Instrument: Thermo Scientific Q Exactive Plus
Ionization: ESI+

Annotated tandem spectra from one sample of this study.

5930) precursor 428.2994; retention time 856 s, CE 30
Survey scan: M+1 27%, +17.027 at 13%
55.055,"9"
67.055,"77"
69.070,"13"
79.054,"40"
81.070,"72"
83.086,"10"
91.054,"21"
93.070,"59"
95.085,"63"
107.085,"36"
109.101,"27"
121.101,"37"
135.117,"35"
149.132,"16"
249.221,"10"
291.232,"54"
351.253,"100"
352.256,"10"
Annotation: The ion is C23H42NO6+. Class: Fatty Acyls. (p = 0.99).
Peak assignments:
  m/z 351.253 C21H35O4+ loss of C2H7NO2
  m/z 291.232 C19H31O2+
  m/z 249.221 C17H29O+
  m/z 149.132 C11H17+
  m/z 135.117 C10H15+
  m/z 121.101 C9H13+
  m/z 109.101 C8H13+
  m/z 107.085 C8H11+
  m/z 95.085 C7H11+
  m/z 93.070 C7H9+
  m/z 91.054 C7H7+
  m/z 83.086 C6H11+
  m/z 81.070 C6H9+
  m/z 79.054 C6H7+
  m/z 69.070 C5H9+
  m/z 67.055 C5H7+
  m/z 55.055 C4H7+

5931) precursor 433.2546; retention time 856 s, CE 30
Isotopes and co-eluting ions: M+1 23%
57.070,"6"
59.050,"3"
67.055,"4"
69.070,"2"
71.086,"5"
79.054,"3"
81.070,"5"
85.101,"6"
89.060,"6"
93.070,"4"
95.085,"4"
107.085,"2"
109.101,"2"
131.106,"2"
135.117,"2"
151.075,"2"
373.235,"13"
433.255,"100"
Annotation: Ion C23H38NaO6+, likely [M+Na]+ of C23H38O6; structure open. Another ion of the same compound would help confirm this. (p = 0.92).
Peak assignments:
  m/z 433.255 C23H38NaO6+ precursor
  m/z 373.235 C21H34NaO4+ loss of C2H4O2
  m/z 151.075 C9H11O2+
  m/z 135.117 C10H15+
  m/z 131.106 C7H15O2+
  m/z 109.101 C8H13+
  m/z 107.085 C8H11+
  m/z 95.085 C7H11+
  m/z 93.070 C7H9+
  m/z 85.101 C6H13+
  m/z 81.070 C6H9+
  m/z 79.054 C6H7+
  m/z 71.086 C5H11+
  m/z 69.070 C5H9+
  m/z 67.055 C5H7+
  m/z 59.050 C3H7O+
  m/z 57.070 C4H9+

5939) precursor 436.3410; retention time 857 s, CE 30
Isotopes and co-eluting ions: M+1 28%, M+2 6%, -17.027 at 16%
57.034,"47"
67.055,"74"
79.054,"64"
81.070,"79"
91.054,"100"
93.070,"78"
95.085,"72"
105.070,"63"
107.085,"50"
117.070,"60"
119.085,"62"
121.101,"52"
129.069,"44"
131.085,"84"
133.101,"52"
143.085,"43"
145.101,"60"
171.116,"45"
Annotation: The ion is C26H46NO4+. (p = 0.99).
Peak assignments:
  m/z 171.116 C13H15+
  m/z 145.101 C11H13+
  m/z 143.085 C11H11+
  m/z 131.085 C10H11+
  m/z 129.069 C10H9+
  m/z 121.101 C9H13+
  m/z 119.085 C9H11+
  m/z 117.070 C9H9+
  m/z 107.085 C8H11+
  m/z 105.070 C8H9+
  m/z 95.085 C7H11+
  m/z 93.070 C7H9+
  m/z 91.054 C7H7+
  m/z 81.070 C6H9+
  m/z 79.054 C6H7+
  m/z 67.055 C5H7+
  m/z 57.034 C3H5O+

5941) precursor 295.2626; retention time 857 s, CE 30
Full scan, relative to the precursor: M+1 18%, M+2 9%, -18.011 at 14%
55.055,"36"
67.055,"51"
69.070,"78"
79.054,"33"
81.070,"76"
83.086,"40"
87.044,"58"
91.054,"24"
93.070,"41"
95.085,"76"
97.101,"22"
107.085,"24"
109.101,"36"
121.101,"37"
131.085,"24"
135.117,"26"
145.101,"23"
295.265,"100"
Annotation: The ion is C19H35O2+. (p = 0.99).
Peak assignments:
  m/z 295.265 C19H35O2+ precursor
  m/z 145.101 C11H13+
  m/z 135.117 C10H15+
  m/z 131.085 C10H11+
  m/z 121.101 C9H13+
  m/z 109.101 C8H13+
  m/z 107.085 C8H11+
  m/z 97.101 C7H13+
  m/z 95.085 C7H11+
  m/z 93.070 C7H9+
  m/z 91.054 C7H7+
  m/z 87.044 C4H7O2+
  m/z 83.086 C6H11+
  m/z 81.070 C6H9+
  m/z 79.054 C6H7+
  m/z 69.070 C5H9+
  m/z 67.055 C5H7+
  m/z 55.055 C4H7+

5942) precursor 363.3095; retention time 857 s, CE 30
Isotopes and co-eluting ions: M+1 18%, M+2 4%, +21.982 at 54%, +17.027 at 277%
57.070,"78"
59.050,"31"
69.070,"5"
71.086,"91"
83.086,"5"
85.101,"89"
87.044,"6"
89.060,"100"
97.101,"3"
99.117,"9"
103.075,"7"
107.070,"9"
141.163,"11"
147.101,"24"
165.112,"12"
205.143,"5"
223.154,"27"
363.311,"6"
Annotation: The ion is C20H43O5+. Class: Organooxygen compounds. (p = 1.00).
Peak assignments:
  m/z 363.311 C20H43O5+ precursor
  m/z 223.154 C10H23O5+
  m/z 205.143 C10H21O4+
  m/z 165.112 C7H17O4+
  m/z 147.101 C7H15O3+
  m/z 141.163 C10H21+
  m/z 107.070 C4H11O3+
  m/z 103.075 C5H11O2+
  m/z 99.117 C7H15+
  m/z 87.044 C4H7O2+
  m/z 85.101 C6H13+
  m/z 83.086 C6H11+
  m/z 71.086 C5H11+
  m/z 69.070 C5H9+
  m/z 59.050 C3H7O+
  m/z 57.070 C4H9+

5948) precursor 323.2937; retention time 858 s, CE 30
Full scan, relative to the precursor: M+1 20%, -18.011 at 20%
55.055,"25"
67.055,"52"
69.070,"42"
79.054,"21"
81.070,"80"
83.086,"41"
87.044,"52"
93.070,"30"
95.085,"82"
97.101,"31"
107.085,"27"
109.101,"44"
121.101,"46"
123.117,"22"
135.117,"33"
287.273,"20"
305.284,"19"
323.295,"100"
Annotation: The ion is C21H39O2+. Class: Fatty Acyls. (p = 1.00).
Peak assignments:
  m/z 323.295 C21H39O2+ precursor
  m/z 305.284 C21H37O+ loss of H2O
  m/z 287.273 C21H35+ loss of 2 H2O
  m/z 135.117 C10H15+
  m/z 123.117 C9H15+
  m/z 121.101 C9H13+
  m/z 109.101 C8H13+
  m/z 107.085 C8H11+
  m/z 97.101 C7H13+
  m/z 95.085 C7H11+
  m/z 93.070 C7H9+
  m/z 87.044 C4H7O2+
  m/z 83.086 C6H11+
  m/z 81.070 C6H9+
  m/z 79.054 C6H7+
  m/z 69.070 C5H9+
  m/z 67.055 C5H7+
  m/z 55.055 C4H7+

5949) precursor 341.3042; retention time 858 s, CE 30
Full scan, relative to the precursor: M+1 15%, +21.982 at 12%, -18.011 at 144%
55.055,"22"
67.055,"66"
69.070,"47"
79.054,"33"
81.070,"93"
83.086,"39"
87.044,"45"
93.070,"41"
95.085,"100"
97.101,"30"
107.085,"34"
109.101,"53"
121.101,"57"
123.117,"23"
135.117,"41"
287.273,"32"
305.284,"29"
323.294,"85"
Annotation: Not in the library, but it fragments like FA 22:1 offset by +1.9793 = +O -CH2. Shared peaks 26, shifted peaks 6. Likely C21H40O3, observed as [M+H]+. The link is tentative.
Peak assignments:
  m/z 323.294 C21H39O2+ loss of H2O
  m/z 305.284 C21H37O+ loss of 2 H2O
  m/z 135.117 C10H15+
  m/z 123.117 C9H15+
  m/z 121.101 C9H13+
  m/z 109.101 C8H13+
  m/z 107.085 C8H11+
  m/z 97.101 C7H13+
  m/z 95.085 C7H11+
  m/z 93.070 C7H9+
  m/z 87.044 C4H7O2+
  m/z 83.086 C6H11+
  m/z 81.070 C6H9+
  m/z 79.054 C6H7+
  m/z 69.070 C5H9+
  m/z 67.055 C5H7+
  m/z 55.055 C4H7+

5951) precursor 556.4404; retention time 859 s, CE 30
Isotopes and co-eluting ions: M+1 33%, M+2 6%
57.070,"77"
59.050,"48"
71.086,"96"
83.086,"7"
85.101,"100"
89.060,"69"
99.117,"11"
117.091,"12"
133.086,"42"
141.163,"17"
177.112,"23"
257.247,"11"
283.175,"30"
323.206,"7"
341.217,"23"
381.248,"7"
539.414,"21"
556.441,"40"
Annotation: Ion C28H62NO9+, likely [M+NH4]+ of C28H58O9; structure open. Class: Organooxygen compounds. (p = 0.98).
Structure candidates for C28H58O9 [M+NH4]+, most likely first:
  43% CCCCCCCCCCOCC(C)OCC(C)OCCOCCOCCOCCOCCOCCO
  5% Octaethylene glycol monododecyl ether, CCCCCCCCCCCCOCCOCCOCCOCCOCCOCCOCCOCCO
  52% not listed
Peak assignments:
  m/z 556.441 C28H62NO9+ precursor
  m/z 539.414 C28H59O9+ loss of NH3
  m/z 341.217 C15H33O8+
  m/z 283.175 C12H27O7+
  m/z 257.247 C16H33O2+
  m/z 177.112 C8H17O4+
  m/z 141.163 C10H21+
  m/z 117.091 C6H13O2+
  m/z 99.117 C7H15+
  m/z 89.060 C4H9O2+
  m/z 85.101 C6H13+
  m/z 83.086 C6H11+
  m/z 71.086 C5H11+
  m/z 59.050 C3H7O+
  m/z 57.070 C4H9+

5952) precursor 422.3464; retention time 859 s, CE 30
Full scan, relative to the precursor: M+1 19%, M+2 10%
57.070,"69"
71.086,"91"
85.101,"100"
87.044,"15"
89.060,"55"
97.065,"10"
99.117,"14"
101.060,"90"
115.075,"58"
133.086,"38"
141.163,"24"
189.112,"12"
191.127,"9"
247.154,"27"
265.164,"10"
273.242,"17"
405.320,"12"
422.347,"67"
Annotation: Best ion formula, uncertain: C22H48NO6+. (p = 0.52).
Peak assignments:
  m/z 422.347 C22H48NO6+ precursor
  m/z 405.320 C22H45O6+ loss of NH3
  m/z 273.242 C16H33O3+
  m/z 265.164 C12H25O6+
  m/z 191.127 C9H19O4+
  m/z 189.112 C9H17O4+
  m/z 141.163 C10H21+
  m/z 115.075 C6H11O2+
  m/z 101.060 C5H9O2+
  m/z 99.117 C7H15+
  m/z 97.065 C6H9O+
  m/z 87.044 C4H7O2+
  m/z 85.101 C6H13+
  m/z 71.086 C5H11+
  m/z 57.070 C4H9+

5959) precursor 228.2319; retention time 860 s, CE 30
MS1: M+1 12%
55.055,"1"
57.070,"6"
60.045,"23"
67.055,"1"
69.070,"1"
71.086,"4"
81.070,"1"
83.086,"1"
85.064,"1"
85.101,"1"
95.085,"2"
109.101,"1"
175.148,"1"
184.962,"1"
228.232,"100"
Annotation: The ion is C14H30NO+. (p = 0.99).
Structure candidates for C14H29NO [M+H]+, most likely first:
  11% N-dodecylacetamide, CCCCCCCCCCCCNC(C)=O
  89% not listed
Peak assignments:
  m/z 228.232 C14H30NO+ precursor
  m/z 109.101 C8H13+
  m/z 95.085 C7H11+
  m/z 85.101 C6H13+
  m/z 83.086 C6H11+
  m/z 81.070 C6H9+
  m/z 71.086 C5H11+
  m/z 69.070 C5H9+
  m/z 60.045 C2H6NO+
  m/z 57.070 C4H9+

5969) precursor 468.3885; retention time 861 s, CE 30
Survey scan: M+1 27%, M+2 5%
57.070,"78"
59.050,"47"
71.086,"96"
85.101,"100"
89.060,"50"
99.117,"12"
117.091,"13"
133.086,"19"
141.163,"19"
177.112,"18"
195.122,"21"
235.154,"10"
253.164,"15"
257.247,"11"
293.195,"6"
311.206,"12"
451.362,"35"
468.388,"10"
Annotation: Ion C24H54NO7+, likely [M+NH4]+ of C24H50O7; structure open. Class: Organooxygen compounds. (p = 0.96).
Structure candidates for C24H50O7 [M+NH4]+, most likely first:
  17% CCCCCCCCCCOCC(C)OCC(C)OCCOCCOCCOCCO (in silico)
  83% not listed
Peak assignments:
  m/z 468.388 C24H54NO7+ precursor
  m/z 451.362 C24H51O7+ loss of NH3
  m/z 311.206 C14H31O7+
  m/z 257.247 C16H33O2+
  m/z 253.164 C11H25O6+
  m/z 235.154 C11H23O5+
  m/z 195.122 C8H19O5+
  m/z 141.163 C10H21+
  m/z 117.091 C6H13O2+
  m/z 99.117 C7H15+
  m/z 85.101 C6H13+
  m/z 71.086 C5H11+
  m/z 59.050 C3H7O+
  m/z 57.070 C4H9+

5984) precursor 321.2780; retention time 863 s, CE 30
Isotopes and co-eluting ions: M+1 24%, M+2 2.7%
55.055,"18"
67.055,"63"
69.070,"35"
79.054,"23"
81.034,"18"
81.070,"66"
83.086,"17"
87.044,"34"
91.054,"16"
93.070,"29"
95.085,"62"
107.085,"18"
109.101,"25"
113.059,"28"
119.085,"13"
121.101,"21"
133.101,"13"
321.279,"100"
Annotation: The ion is C21H37O2+. (p = 1.00).
Peak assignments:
  m/z 321.279 C21H37O2+ precursor
  m/z 121.101 C9H13+
  m/z 119.085 C9H11+
  m/z 113.059 C6H9O2+
  m/z 109.101 C8H13+
  m/z 107.085 C8H11+
  m/z 95.085 C7H11+
  m/z 93.070 C7H9+
  m/z 91.054 C7H7+
  m/z 87.044 C4H7O2+
  m/z 83.086 C6H11+
  m/z 81.070 C6H9+
  m/z 81.034 C5H5O+
  m/z 79.054 C6H7+
  m/z 69.070 C5H9+
  m/z 67.055 C5H7+
  m/z 55.055 C4H7+

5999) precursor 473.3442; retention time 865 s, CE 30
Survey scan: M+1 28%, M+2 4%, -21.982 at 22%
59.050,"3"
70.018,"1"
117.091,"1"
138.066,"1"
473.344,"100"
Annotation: Ion C24H50NaO7+, likely [M+Na]+ of C24H50O7; structure open. Class: Organooxygen compounds. Another ion of the same compound would help confirm this. (p = 0.90).
Peak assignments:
  m/z 473.344 C24H50NaO7+ precursor
  m/z 117.091 C6H13O2+
  m/z 59.050 C3H7O+

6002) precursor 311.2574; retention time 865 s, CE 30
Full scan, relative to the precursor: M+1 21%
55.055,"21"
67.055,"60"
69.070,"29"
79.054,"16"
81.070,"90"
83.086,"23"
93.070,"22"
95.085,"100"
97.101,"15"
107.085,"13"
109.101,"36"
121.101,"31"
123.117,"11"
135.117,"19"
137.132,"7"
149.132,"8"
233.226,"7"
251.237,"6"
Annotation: The ion is C19H35O3+. Class: Fatty Acyls. (p = 1.00).
Peak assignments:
  m/z 251.237 C17H31O+ loss of C2H4O2
  m/z 233.226 C17H29+ loss of C2H6O3
  m/z 149.132 C11H17+
  m/z 137.132 C10H17+
  m/z 135.117 C10H15+
  m/z 123.117 C9H15+
  m/z 121.101 C9H13+
  m/z 109.101 C8H13+
  m/z 107.085 C8H11+
  m/z 97.101 C7H13+
  m/z 95.085 C7H11+
  m/z 93.070 C7H9+
  m/z 83.086 C6H11+
  m/z 81.070 C6H9+
  m/z 79.054 C6H7+
  m/z 69.070 C5H9+
  m/z 67.055 C5H7+
  m/z 55.055 C4H7+

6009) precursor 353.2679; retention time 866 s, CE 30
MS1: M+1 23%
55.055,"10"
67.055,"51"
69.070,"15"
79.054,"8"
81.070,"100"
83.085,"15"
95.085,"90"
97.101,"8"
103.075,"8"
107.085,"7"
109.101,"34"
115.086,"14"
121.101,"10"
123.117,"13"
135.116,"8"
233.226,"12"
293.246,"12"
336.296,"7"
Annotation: The ion is C21H37O4+. (p = 1.00).
Peak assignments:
  m/z 293.246 C19H33O2+ loss of C2H4O2
  m/z 233.226 C17H29+
  m/z 135.116 C10H15+
  m/z 123.117 C9H15+
  m/z 121.101 C9H13+
  m/z 109.101 C8H13+
  m/z 107.085 C8H11+
  m/z 103.075 C5H11O2+
  m/z 97.101 C7H13+
  m/z 95.085 C7H11+
  m/z 83.085 C6H11+
  m/z 81.070 C6H9+
  m/z 79.054 C6H7+
  m/z 69.070 C5H9+
  m/z 67.055 C5H7+
  m/z 55.055 C4H7+

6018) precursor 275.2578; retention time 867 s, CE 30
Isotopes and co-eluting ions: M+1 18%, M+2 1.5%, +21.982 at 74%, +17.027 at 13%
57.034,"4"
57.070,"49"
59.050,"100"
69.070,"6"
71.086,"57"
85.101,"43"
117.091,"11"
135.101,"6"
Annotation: Ion C16H35O3+, likely [M+H]+ of C16H34O3; structure open. (p = 0.98).
Structure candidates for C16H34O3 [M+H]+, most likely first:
  11% 1-(1-decoxypropan-2-yloxy)propan-2-ol, CCCCCCCCCCOCC(C)OCC(C)O
  8% CC(C)CCCC(C)CCOCC(C)OCC(C)O (in silico)
  81% not listed
Peak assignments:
  m/z 135.101 C6H15O3+
  m/z 117.091 C6H13O2+
  m/z 85.101 C6H13+
  m/z 71.086 C5H11+
  m/z 69.070 C5H9+
  m/z 59.050 C3H7O+
  m/z 57.070 C4H9+
  m/z 57.034 C3H5O+

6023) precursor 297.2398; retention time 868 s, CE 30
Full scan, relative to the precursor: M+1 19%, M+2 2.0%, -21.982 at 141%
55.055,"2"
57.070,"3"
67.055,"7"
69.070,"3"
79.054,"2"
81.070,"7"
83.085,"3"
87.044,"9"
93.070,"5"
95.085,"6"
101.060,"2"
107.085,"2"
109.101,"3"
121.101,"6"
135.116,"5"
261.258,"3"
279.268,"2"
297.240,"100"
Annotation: Ion C16H34NaO3+, likely [M+Na]+ of C16H34O3; structure open. Another ion of the same compound would help confirm this. (p = 0.92).
Peak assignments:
  m/z 297.240 C16H34NaO3+ precursor
  m/z 135.116 C10H15+
  m/z 121.101 C9H13+
  m/z 109.101 C8H13+
  m/z 107.085 C8H11+
  m/z 101.060 C5H9O2+
  m/z 95.085 C7H11+
  m/z 93.070 C7H9+
  m/z 87.044 C4H7O2+
  m/z 83.085 C6H11+
  m/z 81.070 C6H9+
  m/z 79.054 C6H7+
  m/z 69.070 C5H9+
  m/z 67.055 C5H7+
  m/z 57.070 C4H9+
  m/z 55.055 C4H7+

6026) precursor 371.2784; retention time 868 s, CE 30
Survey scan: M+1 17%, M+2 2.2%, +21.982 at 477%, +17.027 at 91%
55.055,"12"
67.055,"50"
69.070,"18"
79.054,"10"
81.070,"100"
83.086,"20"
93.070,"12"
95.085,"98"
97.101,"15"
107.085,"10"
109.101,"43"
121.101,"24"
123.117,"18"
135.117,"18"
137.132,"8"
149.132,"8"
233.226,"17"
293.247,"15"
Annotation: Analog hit: Avocadene 2-acetate | C=CCCCCCCCCCCCC(O)CC(CO)OC(C)=O | [M+H]+ | delta +42.0106 | +C2H2O. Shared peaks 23, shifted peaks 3. Likely C21H38O5, observed as [M+H]+. Probably an acetyl group added; the site is not known. The link is tentative.
Peak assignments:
  m/z 293.247 C19H33O2+ loss of C2H6O3
  m/z 233.226 C17H29+
  m/z 149.132 C11H17+
  m/z 137.132 C10H17+
  m/z 135.117 C10H15+
  m/z 123.117 C9H15+
  m/z 121.101 C9H13+
  m/z 109.101 C8H13+
  m/z 107.085 C8H11+
  m/z 97.101 C7H13+
  m/z 95.085 C7H11+
  m/z 93.070 C7H9+
  m/z 83.086 C6H11+
  m/z 81.070 C6H9+
  m/z 79.054 C6H7+

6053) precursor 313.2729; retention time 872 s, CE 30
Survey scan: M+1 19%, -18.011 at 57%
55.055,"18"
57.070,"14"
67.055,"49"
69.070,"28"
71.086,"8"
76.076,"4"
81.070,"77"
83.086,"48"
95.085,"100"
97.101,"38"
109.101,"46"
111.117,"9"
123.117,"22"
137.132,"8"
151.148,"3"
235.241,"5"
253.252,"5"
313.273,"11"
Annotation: Ion C19H37O3+, likely [M+H]+ of C19H36O3; structure open. Class: Fatty Acyls. (p = 0.80).
Peak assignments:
  m/z 313.273 C19H37O3+ precursor
  m/z 253.252 C17H33O+ loss of C2H4O2
  m/z 235.241 C17H31+ loss of C2H6O3
  m/z 137.132 C10H17+
  m/z 123.117 C9H15+
  m/z 111.117 C8H15+
  m/z 109.101 C8H13+
  m/z 97.101 C7H13+
  m/z 95.085 C7H11+
  m/z 83.086 C6H11+
  m/z 81.070 C6H9+
  m/z 71.086 C5H11+
  m/z 69.070 C5H9+
  m/z 67.055 C5H7+
  m/z 57.070 C4H9+
  m/z 55.055 C4H7+

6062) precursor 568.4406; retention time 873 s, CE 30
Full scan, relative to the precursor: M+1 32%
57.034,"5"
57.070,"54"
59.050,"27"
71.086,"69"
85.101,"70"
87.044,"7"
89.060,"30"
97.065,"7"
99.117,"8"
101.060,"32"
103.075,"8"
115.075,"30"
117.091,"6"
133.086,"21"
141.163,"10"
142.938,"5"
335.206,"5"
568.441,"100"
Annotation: Ion C29H62NO9+, likely [M+NH4]+ of C29H58O9; structure open. (p = 0.88).
Peak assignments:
  m/z 568.441 C29H62NO9+ precursor
  m/z 141.163 C10H21+
  m/z 117.091 C6H13O2+
  m/z 115.075 C6H11O2+
  m/z 103.075 C5H11O2+
  m/z 101.060 C5H9O2+
  m/z 99.117 C7H15+
  m/z 97.065 C6H9O+
  m/z 89.060 C4H9O2+
  m/z 87.044 C4H7O2+
  m/z 85.101 C6H13+
  m/z 71.086 C5H11+
  m/z 59.050 C3H7O+
  m/z 57.070 C4H9+
  m/z 57.034 C3H5O+

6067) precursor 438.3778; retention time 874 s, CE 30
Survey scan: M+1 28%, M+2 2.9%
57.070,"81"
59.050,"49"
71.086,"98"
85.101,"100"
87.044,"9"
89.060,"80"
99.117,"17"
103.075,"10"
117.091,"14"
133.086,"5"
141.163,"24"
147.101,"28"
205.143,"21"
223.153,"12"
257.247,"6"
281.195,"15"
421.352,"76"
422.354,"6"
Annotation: Ion C23H52NO6+, likely [M+NH4]+ of C23H48O6; structure open. Class: Organooxygen compounds. (p = 0.96).
Structure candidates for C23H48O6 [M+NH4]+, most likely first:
  16% CCCCCCCCCCOCC(C)OCC(C)OCC(C)OCCOCCO (in silico)
  84% not listed
Peak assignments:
  m/z 421.352 C23H49O6+ loss of NH3
  m/z 281.195 C13H29O6+
  m/z 223.153 C10H23O5+
  m/z 205.143 C10H21O4+
  m/z 147.101 C7H15O3+
  m/z 141.163 C10H21+
  m/z 117.091 C6H13O2+
  m/z 103.075 C5H11O2+
  m/z 99.117 C7H15+
  m/z 87.044 C4H7O2+
  m/z 85.101 C6H13+
  m/z 71.086 C5H11+
  m/z 59.050 C3H7O+
  m/z 57.070 C4H9+

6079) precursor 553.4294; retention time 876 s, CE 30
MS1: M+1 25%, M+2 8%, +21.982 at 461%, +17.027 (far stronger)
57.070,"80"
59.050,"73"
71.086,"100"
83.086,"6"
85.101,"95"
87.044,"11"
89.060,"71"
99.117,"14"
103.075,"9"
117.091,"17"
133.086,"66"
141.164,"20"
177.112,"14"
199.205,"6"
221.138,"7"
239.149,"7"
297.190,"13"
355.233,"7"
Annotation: Ion C29H61O9+, likely [M+H]+ of C29H60O9; structure open. Class: Organooxygen compounds. (p = 0.95).
Structure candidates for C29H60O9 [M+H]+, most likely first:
  27% CCCCCCCCCCCCCOCCOCCOCCOCCOCCOCCOCCOCCO
  3% CCCCCCC(C)CCCCCOCCOCCOCCOCCOCCOCCOCCOCCO (in silico)
  70% not listed
Peak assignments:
  m/z 355.233 C16H35O8+
  m/z 297.190 C13H29O7+
  m/z 239.149 C10H23O6+
  m/z 221.138 C10H21O5+
  m/z 199.205 C13H27O+
  m/z 177.112 C8H17O4+
  m/z 141.164 C10H21+
  m/z 117.091 C6H13O2+
  m/z 103.075 C5H11O2+
  m/z 99.117 C7H15+
  m/z 89.060 C4H9O2+
  m/z 87.044 C4H7O2+
  m/z 85.101 C6H13+
  m/z 83.086 C6H11+
  m/z 71.086 C5H11+
  m/z 59.050 C3H7O+
  m/z 57.070 C4H9+

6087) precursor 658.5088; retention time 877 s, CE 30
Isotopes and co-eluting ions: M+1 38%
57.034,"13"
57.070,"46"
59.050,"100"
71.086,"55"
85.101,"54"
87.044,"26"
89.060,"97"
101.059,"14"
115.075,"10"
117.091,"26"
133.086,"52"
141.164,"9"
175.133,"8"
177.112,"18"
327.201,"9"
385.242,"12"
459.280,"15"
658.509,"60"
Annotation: Ion C33H72NO11+, likely [M+NH4]+ of C33H68O11; structure open. Class: Organooxygen compounds. (p = 0.93).
Structure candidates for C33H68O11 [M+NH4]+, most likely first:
  49% CCCCCCCCCCOCC(C)OCC(C)OCC(C)OCCOCCOCCOCCOCCOCCOCCO
  51% not listed
Peak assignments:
  m/z 658.509 C33H72NO11+ precursor
  m/z 459.280 C20H43O11+
  m/z 385.242 C17H37O9+
  m/z 327.201 C14H31O8+
  m/z 177.112 C8H17O4+
  m/z 175.133 C9H19O3+
  m/z 141.164 C10H21+
  m/z 117.091 C6H13O2+
  m/z 115.075 C6H11O2+
  m/z 101.059 C5H9O2+
  m/z 89.060 C4H9O2+
  m/z 87.044 C4H7O2+
  m/z 85.101 C6H13+
  m/z 71.086 C5H11+
  m/z 59.050 C3H7O+
  m/z 57.070 C4H9+
  m/z 57.034 C3H5O+

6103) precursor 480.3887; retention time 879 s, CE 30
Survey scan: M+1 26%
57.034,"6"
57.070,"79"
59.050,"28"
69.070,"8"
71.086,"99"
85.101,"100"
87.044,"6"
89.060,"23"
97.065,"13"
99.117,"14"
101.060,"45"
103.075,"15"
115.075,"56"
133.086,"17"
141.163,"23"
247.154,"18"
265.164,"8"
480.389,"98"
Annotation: Ion C25H54NO7+, likely [M+NH4]+ of C25H50O7; structure open. (p = 0.74).
Peak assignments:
  m/z 480.389 C25H54NO7+ precursor
  m/z 265.164 C12H25O6+
  m/z 247.154 C12H23O5+
  m/z 141.163 C10H21+
  m/z 115.075 C6H11O2+
  m/z 103.075 C5H11O2+
  m/z 101.060 C5H9O2+
  m/z 99.117 C7H15+
  m/z 97.065 C6H9O+
  m/z 87.044 C4H7O2+
  m/z 85.101 C6H13+
  m/z 71.086 C5H11+
  m/z 69.070 C5H9+
  m/z 59.050 C3H7O+
  m/z 57.070 C4H9+
  m/z 57.034 C3H5O+

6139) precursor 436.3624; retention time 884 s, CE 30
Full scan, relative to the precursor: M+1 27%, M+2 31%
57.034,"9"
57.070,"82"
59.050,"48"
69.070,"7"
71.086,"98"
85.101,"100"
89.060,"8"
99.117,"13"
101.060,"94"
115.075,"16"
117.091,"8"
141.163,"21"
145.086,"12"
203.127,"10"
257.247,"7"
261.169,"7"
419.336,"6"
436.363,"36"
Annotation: Ion C23H50NO6+, likely [M+NH4]+ of C23H46O6; structure open. (p = 0.81).
Peak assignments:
  m/z 436.363 C23H50NO6+ precursor
  m/z 419.336 C23H47O6+ loss of NH3
  m/z 257.247 C16H33O2+
  m/z 203.127 C10H19O4+
  m/z 145.086 C7H13O3+
  m/z 141.163 C10H21+
  m/z 117.091 C6H13O2+
  m/z 115.075 C6H11O2+
  m/z 101.060 C5H9O2+
  m/z 99.117 C7H15+
  m/z 85.101 C6H13+
  m/z 71.086 C5H11+
  m/z 69.070 C5H9+
  m/z 59.050 C3H7O+
  m/z 57.070 C4H9+
  m/z 57.034 C3H5O+

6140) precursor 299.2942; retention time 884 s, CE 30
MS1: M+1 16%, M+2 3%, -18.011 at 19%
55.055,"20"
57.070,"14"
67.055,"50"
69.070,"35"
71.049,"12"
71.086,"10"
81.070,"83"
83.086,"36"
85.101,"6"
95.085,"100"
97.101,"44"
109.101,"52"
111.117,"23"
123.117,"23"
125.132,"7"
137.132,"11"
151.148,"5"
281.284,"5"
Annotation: Ion C19H39O2+, likely [M+H]+ of C19H38O2; structure open. (p = 0.86).
Structure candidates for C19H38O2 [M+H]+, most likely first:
  7% nonadec-10-ene-1,2-diol, CCCCCCCCC=CCCCCCCCC(O)CO
  5% 10-hydroxynonadecan-2-one, CCCCCCCCCC(O)CCCCCCCC(C)=O
  88% not listed
Peak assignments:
  m/z 281.284 C19H37O+ loss of H2O
  m/z 151.148 C11H19+
  m/z 137.132 C10H17+
  m/z 125.132 C9H17+
  m/z 123.117 C9H15+
  m/z 111.117 C8H15+
  m/z 109.101 C8H13+
  m/z 97.101 C7H13+
  m/z 95.085 C7H11+
  m/z 85.101 C6H13+
  m/z 83.086 C6H11+
  m/z 81.070 C6H9+
  m/z 71.086 C5H11+
  m/z 71.049 C4H7O+
  m/z 69.070 C5H9+
  m/z 67.055 C5H7+
  m/z 57.070 C4H9+
  m/z 55.055 C4H7+

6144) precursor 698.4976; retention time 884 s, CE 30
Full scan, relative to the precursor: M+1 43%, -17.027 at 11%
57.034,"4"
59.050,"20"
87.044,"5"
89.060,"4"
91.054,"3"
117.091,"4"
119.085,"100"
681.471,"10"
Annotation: Formula only (level 4): ion C42H68NO7+; adduct uncertain.
Peak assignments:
  m/z 681.471 C42H65O7+ loss of NH3
  m/z 119.085 C9H11+
  m/z 117.091 C6H13O2+
  m/z 87.044 C4H7O2+
  m/z 59.050 C3H7O+
  m/z 57.034 C3H5O+

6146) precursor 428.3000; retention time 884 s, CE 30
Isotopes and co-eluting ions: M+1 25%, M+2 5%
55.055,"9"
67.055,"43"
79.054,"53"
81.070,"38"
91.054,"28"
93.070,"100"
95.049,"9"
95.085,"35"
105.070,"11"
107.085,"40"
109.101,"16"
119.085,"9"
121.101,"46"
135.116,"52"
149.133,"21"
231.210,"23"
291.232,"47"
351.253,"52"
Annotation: The ion is C23H42NO6+. Class: Fatty Acyls. (p = 0.99).
Peak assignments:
  m/z 351.253 C21H35O4+ loss of C2H7NO2
  m/z 291.232 C19H31O2+
  m/z 231.210 C17H27+
  m/z 149.133 C11H17+
  m/z 135.116 C10H15+
  m/z 121.101 C9H13+
  m/z 119.085 C9H11+
  m/z 109.101 C8H13+
  m/z 107.085 C8H11+
  m/z 105.070 C8H9+
  m/z 95.085 C7H11+
  m/z 95.049 C6H7O+
  m/z 93.070 C7H9+
  m/z 91.054 C7H7+
  m/z 81.070 C6H9+
  m/z 79.054 C6H7+
  m/z 67.055 C5H7+
  m/z 55.055 C4H7+

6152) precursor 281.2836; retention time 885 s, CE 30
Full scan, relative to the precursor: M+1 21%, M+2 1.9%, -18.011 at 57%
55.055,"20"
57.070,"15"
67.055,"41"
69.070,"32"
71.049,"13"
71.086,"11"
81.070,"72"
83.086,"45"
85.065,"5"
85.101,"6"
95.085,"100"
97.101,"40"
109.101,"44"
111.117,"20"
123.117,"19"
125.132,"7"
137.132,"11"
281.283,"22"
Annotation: The ion is C19H37O+. (p = 1.00).
Peak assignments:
  m/z 281.283 C19H37O+ precursor
  m/z 137.132 C10H17+
  m/z 125.132 C9H17+
  m/z 123.117 C9H15+
  m/z 111.117 C8H15+
  m/z 109.101 C8H13+
  m/z 97.101 C7H13+
  m/z 95.085 C7H11+
  m/z 85.101 C6H13+
  m/z 85.065 C5H9O+
  m/z 83.086 C6H11+
  m/z 81.070 C6H9+
  m/z 71.086 C5H11+
  m/z 71.049 C4H7O+
  m/z 69.070 C5H9+
  m/z 67.055 C5H7+
  m/z 57.070 C4H9+
  m/z 55.055 C4H7+
